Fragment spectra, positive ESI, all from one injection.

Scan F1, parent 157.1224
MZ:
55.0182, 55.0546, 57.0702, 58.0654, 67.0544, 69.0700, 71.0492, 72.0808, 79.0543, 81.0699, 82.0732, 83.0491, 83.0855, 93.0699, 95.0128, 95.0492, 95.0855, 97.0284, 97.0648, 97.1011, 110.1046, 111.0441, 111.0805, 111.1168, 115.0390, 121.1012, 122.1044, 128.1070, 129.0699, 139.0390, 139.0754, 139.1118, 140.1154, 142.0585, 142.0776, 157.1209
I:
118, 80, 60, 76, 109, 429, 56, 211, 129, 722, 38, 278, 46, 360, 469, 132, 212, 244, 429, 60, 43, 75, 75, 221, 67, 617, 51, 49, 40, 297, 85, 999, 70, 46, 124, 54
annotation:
C3H3O+, C4H7+, C4H9+, -, C5H7+ loss of C4H10O2, C5H9+ loss of C4H8O2, C4H7O+ loss of C5H10O, -, C6H7+ loss of C3H10O2, C6H9+ loss of C3H8O2, -, C5H7O+ loss of C4H10O, C6H11+ loss of C3H6O2, C7H9+ loss of C2H8O2, -, C6H7O+ loss of C3H10O, C7H11+ loss of C2H6O2, -, C6H9O+ loss of C3H8O, C7H13+ loss of C2H4O2, -, -, C7H11O+ loss of C2H6O, C8H15+ loss of CH2O2, -, -, -, -, -, -, -, C9H15O+ loss of H2O, -, -, -, C9H17O2+ precursor
Annotation: Likely formula C9H16O2 ([M+H]+, ion C9H17O2+). Estimated probability 0.97. RT 209 s.
Structure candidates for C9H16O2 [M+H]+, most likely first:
  Delta-nonalactone, CCCCC1CCCC(=O)O1, p=0.06
  4-(2-hydroxypropan-2-yl)cyclohexan-1-one, CC(C)(O)C1CCC(=O)CC1, p=0.04
  none of these, p=0.90

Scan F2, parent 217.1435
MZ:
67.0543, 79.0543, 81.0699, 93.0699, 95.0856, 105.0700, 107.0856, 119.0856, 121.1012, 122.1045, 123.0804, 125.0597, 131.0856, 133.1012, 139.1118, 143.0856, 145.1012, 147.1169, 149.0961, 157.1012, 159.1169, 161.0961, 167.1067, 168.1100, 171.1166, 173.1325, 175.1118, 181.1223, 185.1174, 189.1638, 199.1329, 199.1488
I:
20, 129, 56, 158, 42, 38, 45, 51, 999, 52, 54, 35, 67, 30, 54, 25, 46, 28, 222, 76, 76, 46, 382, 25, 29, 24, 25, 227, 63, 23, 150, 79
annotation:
-, C6H7+, C6H9+, C7H9+, C7H11+, -, C8H11+, C9H11+ loss of C2H10O4, -, -, C8H11O+ loss of C3H10O3, -, C10H11+ loss of CH10O4, -, C9H15O+ loss of C2H6O3, -, C11H13+ loss of H8O4, -, C10H13O+ loss of CH8O3, -, -, -, C10H15O2+ loss of CH6O2, -, -, -, -, C11H17O2+ loss of 2 H2O, C10H17O3+ loss of CH4O, -, C11H19O3+ loss of H2O, -
Annotation: Likely formula C11H20O4 ([M+H]+, ion C11H21O4+). Estimated probability 0.95. RT 204 s.

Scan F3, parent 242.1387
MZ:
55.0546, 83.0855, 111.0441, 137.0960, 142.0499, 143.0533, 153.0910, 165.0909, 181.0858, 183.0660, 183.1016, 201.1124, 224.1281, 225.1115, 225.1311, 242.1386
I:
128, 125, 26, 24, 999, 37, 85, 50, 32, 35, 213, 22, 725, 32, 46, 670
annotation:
C4H7+, C6H11+, -, -, C6H8NO3+, -, C9H13O2+ loss of C3H7NO2, C10H13O2+ loss of C2H7NO2, -, -, C10H15O3+ loss of C2H5NO, -, C12H18NO3+ loss of H2O, -, -, C12H20NO4+ precursor
Annotation: Likely formula C12H19NO4 ([M+H]+, ion C12H20NO4+). Estimated probability 0.71. RT 207 s.

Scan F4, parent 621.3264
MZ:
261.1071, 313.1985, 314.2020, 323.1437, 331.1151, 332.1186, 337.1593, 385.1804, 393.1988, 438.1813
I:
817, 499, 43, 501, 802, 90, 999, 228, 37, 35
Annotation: Not annotated. RT 204 s.

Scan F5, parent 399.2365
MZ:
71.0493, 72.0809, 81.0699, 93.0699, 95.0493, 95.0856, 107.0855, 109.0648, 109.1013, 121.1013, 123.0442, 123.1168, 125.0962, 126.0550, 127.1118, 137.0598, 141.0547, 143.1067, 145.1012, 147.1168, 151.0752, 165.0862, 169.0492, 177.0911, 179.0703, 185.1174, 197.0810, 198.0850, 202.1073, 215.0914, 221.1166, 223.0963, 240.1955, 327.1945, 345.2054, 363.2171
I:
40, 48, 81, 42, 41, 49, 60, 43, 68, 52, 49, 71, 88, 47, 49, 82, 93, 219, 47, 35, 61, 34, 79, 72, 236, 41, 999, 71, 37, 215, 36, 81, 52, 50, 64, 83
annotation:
C4H7O+, -, C6H9+, C7H9+, C6H7O+, C7H11+, C8H11+, C7H9O+, C8H13+, -, C7H7O2+, C9H15+, C8H13O+, -, C8H15O+, C8H9O2+, C7H9O3+, C8H15O2+, C11H13+, -, C9H11O2+, -, C8H9O4+, C11H13O2+, C10H11O3+, C10H17O3+, C10H13O4+, -, -, C10H15O5+, -, C12H15O4+, -, -, C21H29O4+ loss of 3 H2O, C21H31O5+ loss of 2 H2O
Annotation: Likely formula C21H34O7 ([M+H]+, ion C21H35O7+). Estimated probability 0.96. RT 209 s.

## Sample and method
Species: Alternaria
Instrument: Q Exactive
Extract: ethyl acetate
Method: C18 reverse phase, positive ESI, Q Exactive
Material: fungal culture extract
Time: 3 weeks
Title: Chemical and Genetic Fungal Diversity
Keywords: LCMS, ALTERNARIA
Repository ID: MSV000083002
